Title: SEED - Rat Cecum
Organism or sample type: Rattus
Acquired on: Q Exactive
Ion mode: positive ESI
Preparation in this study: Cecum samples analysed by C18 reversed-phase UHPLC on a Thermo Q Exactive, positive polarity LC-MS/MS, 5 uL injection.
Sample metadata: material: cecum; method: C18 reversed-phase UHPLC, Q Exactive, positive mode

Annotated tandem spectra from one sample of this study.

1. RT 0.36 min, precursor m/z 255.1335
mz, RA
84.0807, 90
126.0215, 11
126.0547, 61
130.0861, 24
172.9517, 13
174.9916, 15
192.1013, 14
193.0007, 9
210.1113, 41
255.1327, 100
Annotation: Likely formula C12H18N2O4 ([M+H]+, ion C12H19N2O4+). Class: Carboxylic acids and derivatives. Confidence 0.94.
Ranked candidates for C12H18N2O4 [M+H]+: 30% Pyridosine, Cc1cc(=O)c(O)cn1CCCCC(N)C(=O)O | 7% Cc1c(O)c(=O)ccn1CCCCC(N)C(=O)O | 6% NC(CCCC[n+]1cc([O-])cc(CO)c1)C(=O)O | 3% Furosine, NC(CCCCNCC(=O)c1ccco1)C(=O)O | 3% Cc1cc(O)cc(=O)n1CCCCC(N)C(=O)O (in silico) | 51% not listed

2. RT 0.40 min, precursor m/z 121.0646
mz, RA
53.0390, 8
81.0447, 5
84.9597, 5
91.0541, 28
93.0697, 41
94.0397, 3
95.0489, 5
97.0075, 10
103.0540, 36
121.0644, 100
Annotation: Composition C8H9O+; not identified further. Confidence 1.00.

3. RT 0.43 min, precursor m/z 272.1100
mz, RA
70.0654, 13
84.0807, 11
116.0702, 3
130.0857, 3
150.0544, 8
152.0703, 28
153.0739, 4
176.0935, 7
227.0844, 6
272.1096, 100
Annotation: Composition C10H19NNaO6+; not identified further. Another ion of the same compound would help confirm this. Confidence 0.92.

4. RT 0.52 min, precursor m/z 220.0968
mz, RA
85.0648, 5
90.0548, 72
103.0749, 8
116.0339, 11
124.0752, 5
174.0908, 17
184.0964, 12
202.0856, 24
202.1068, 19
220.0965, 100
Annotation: Best ion formula, uncertain: C12H14NO3+. Confidence 0.71.

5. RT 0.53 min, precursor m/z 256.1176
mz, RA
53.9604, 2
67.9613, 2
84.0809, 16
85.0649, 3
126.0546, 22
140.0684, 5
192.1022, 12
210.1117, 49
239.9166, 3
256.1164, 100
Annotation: Likely formula C12H17NO5 ([M+H]+, ion C12H18NO5+). Confidence 0.95.

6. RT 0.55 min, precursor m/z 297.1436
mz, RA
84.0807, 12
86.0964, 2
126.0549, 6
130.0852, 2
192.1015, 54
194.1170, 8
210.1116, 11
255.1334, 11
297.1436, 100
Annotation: Likely formula C14H20N2O5 ([M+H]+, ion C14H21N2O5+). Confidence 0.96.
Ranked candidates for C14H20N2O5 [M+H]+: 7% CC(=O)NC(CCCCn1cc(O)c(=O)cc1C)C(=O)O (in silico) | 5% CC(=O)NC(CCCCn1ccc(=O)c(O)c1C)C(=O)O (in silico) | 4% CC(=O)NC(CCCCNCC(=O)c1ccco1)C(=O)O (in silico) | 84% not listed

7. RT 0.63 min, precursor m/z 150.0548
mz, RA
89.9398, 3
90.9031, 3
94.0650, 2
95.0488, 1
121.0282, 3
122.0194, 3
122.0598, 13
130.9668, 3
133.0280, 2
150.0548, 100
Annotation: Composition C8H8NO2+; not identified further. Confidence 1.00.

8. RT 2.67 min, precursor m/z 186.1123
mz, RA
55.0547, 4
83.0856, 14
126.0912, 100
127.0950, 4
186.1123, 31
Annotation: Composition C9H16NO3+; not identified further. Confidence 0.99.

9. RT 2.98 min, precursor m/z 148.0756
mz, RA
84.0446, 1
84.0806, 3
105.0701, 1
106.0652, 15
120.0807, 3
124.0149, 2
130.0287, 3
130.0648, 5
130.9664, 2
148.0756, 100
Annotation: Composition C9H10NO+; not identified further. Confidence 1.00.
Ranked candidates for C9H9NO [M+H]+: 38% O=C1CCc2ccccc2N1 | 5% 2,3-dihydro-1H-quinolin-4-one, O=C1CCNc2ccccc21 | 57% not listed

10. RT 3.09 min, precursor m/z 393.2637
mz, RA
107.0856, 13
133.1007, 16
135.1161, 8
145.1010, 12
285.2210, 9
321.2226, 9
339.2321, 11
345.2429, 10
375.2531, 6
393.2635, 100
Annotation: Composition C23H37O5+; not identified further. Confidence 0.95.

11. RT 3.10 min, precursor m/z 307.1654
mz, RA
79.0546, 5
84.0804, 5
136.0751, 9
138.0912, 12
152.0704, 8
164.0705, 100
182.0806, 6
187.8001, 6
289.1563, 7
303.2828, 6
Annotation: Composition C16H23N2O4+; not identified further. Confidence 0.99.

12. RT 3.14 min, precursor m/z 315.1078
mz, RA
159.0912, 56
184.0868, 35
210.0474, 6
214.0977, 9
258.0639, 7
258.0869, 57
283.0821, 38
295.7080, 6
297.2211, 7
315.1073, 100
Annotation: Likely formula C15H14N4O4 ([M+H]+, ion C15H15N4O4+). Confidence 0.94.

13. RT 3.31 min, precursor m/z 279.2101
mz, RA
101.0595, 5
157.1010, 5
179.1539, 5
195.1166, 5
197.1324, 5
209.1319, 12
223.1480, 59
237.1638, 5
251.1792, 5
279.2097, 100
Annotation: Composition C21H27+; not identified further. Another ion of the same compound would help confirm this. Confidence 0.94.

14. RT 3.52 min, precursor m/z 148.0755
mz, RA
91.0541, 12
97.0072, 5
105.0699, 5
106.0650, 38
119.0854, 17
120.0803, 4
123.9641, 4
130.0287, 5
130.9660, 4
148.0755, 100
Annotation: Composition C9H10NO+; not identified further. Confidence 0.98.

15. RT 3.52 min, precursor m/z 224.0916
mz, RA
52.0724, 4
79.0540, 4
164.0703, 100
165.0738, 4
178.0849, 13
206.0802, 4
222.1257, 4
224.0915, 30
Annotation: Composition C11H14NO4+; not identified further. Confidence 0.99.

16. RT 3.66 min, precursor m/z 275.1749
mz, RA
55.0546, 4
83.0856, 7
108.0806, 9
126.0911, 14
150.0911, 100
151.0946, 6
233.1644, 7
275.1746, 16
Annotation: Best ion formula, uncertain: C16H23N2O2+. Confidence 0.73.

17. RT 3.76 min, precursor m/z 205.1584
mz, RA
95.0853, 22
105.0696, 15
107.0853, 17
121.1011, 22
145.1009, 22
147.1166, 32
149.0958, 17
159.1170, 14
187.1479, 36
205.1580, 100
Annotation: Level 3: related to the [M+H-H2O]+ ion of 1-methyl-4-(6-methylhept-5-en-2-yl)-2,3-dioxabicyclo[2.2.2]oct-5-ene, CC(C)=CCCC(C)C12C=CC(C)(CC1)OO2, with -CH2 (-14.0157 Da). Ion formula C14H21O+. Treat the relationship as a lead only.

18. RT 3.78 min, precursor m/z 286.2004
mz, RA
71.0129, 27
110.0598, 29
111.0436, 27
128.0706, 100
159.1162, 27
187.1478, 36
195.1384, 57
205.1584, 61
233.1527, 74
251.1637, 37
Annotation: Composition C15H28NO4+; not identified further. Confidence 0.99.

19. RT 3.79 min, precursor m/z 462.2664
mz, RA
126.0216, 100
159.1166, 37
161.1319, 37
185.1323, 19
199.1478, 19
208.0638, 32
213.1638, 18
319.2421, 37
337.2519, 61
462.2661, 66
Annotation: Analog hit: taurohyocholic acid | CC(CCC(=O)NCCS(=O)(=O)O)C1CCC2C3C(O)C(O)C4CC(O)CCC4(C)C3CCC12C | [M+H-2H2O]+ | delta -18.0106 | -H2O. Ion formula C26H40NO4S+. The scaffold is a hypothesis.

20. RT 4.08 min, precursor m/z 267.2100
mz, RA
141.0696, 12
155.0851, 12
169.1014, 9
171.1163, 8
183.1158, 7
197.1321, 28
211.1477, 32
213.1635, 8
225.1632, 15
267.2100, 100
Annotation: Composition C20H27+; not identified further. Confidence 1.00.
Ranked candidates for C20H28O [M+H-H2O]+: 16% Dehydroabietal, CC(C)c1ccc2c(c1)CCC1C(C)(C=O)CCCC21C | 4% CC(C)c1ccc2c(c1)C=CC1C2(C)CCC(O)C1(C)C | 80% not listed

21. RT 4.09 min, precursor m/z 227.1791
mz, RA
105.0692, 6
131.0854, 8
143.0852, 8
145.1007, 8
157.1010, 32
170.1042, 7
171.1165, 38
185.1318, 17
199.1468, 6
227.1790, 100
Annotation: Composition C17H23+; not identified further. Confidence 1.00.

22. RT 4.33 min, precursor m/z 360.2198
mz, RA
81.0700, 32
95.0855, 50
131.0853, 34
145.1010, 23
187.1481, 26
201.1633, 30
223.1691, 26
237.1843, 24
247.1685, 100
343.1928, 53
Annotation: Best ion formula, uncertain: C18H34NO4S+. Confidence 0.76.

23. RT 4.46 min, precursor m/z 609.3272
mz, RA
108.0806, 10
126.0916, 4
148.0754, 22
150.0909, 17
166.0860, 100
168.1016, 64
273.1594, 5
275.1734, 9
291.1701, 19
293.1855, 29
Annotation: Composition C33H45N4O7+; not identified further. Class: Tetrapyrroles and derivatives. Confidence 0.96.

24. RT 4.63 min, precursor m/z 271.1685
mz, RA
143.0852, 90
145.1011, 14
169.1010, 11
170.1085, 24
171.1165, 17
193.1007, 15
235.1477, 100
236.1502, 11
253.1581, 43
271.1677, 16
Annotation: Composition C18H23O2+; not identified further. Confidence 0.99.

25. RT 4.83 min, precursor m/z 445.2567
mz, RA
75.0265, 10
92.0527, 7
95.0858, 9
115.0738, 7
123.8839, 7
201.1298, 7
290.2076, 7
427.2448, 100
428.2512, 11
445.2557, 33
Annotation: Likely formula C24H38O6 ([M+Na]+, ion C24H38NaO6+). Confidence 0.92.

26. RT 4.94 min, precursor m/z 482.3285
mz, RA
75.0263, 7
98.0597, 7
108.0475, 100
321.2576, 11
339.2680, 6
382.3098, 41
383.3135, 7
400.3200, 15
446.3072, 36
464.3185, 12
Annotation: Likely formula C27H47NO4S ([M+H]+, ion C27H48NO4S+). Class: Steroids and steroid derivatives. Confidence 0.90.
Ranked candidates for C27H47NO4S [M+H]+: 13% CC(CCC(=O)NCCS(C)=O)C1CCC2C3C(O)CC4CC(O)CCC4(C)C3CCC12C | 11% CC(CCC(=O)NCCS(C)=O)C1CCC2C3CCC4CC(O)CCC4(C)C3CC(O)C12C | 6% CC(CCC(=O)NCCS(C)=O)C1CCC2C3CC(O)C4CC(O)CCC4(C)C3CCC12C (in silico) | 70% not listed

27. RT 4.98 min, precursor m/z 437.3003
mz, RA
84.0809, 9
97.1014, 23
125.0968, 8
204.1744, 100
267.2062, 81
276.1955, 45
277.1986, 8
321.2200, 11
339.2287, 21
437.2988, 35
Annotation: Composition C24H41N2O5+; not identified further. Confidence 0.93.

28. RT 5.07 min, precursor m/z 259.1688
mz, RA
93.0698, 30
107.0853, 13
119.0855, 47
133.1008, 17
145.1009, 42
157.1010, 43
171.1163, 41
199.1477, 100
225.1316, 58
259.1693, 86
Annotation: Composition C17H23O2+; not identified further. Confidence 1.00.

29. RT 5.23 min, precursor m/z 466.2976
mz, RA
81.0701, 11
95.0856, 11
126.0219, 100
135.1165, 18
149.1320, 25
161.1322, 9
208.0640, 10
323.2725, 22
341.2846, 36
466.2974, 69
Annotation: Composition C26H44NO4S+; not identified further. Confidence 1.00.

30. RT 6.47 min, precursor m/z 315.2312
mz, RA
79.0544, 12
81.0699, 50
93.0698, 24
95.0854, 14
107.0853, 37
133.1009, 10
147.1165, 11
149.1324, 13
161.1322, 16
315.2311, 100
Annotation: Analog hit: Androsterone | CC12CCC3C(CCC4CC(O)CCC43C)C1CCC2=O | [M+H-H2O]+ | delta +42.0106 | +C2H2O. That gives C21H31O2+. The link is tentative.

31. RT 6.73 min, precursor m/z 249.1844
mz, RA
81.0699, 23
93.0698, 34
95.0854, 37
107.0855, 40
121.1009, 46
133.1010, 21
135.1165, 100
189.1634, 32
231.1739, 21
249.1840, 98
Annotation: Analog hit: FA 18:3;O | [M+H-H2O]+ | delta -28.0313 | -C2H4. Ion formula C16H25O2+. The formula is firmer than the structure.

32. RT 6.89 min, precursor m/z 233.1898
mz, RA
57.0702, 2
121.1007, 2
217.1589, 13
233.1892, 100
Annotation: Composition C16H25O+; not identified further. Confidence 0.92.

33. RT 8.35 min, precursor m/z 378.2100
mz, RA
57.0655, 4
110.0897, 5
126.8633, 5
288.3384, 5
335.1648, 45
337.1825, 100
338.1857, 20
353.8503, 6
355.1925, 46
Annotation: Unassigned.

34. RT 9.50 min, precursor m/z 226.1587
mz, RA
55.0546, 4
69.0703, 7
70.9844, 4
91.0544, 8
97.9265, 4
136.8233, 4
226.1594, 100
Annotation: Composition C16H20N+; not identified further. Confidence 0.95.

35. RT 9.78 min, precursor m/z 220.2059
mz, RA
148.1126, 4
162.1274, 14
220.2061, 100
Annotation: Composition C15H26N+; not identified further. Confidence 1.00.

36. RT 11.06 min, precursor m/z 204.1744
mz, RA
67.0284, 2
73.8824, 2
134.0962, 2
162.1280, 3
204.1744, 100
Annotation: Composition C14H22N+; not identified further. Confidence 0.96.

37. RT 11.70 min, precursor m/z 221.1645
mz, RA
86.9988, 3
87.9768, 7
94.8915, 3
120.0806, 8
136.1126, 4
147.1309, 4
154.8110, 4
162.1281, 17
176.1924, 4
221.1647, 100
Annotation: Composition C13H21N2O+; not identified further. Confidence 0.96.

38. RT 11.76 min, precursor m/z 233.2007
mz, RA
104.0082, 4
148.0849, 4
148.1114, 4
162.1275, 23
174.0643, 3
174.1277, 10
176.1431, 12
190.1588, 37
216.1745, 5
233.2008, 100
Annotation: Likely formula C15H24N2 ([M+H]+, ion C15H25N2+). Confidence 0.85.
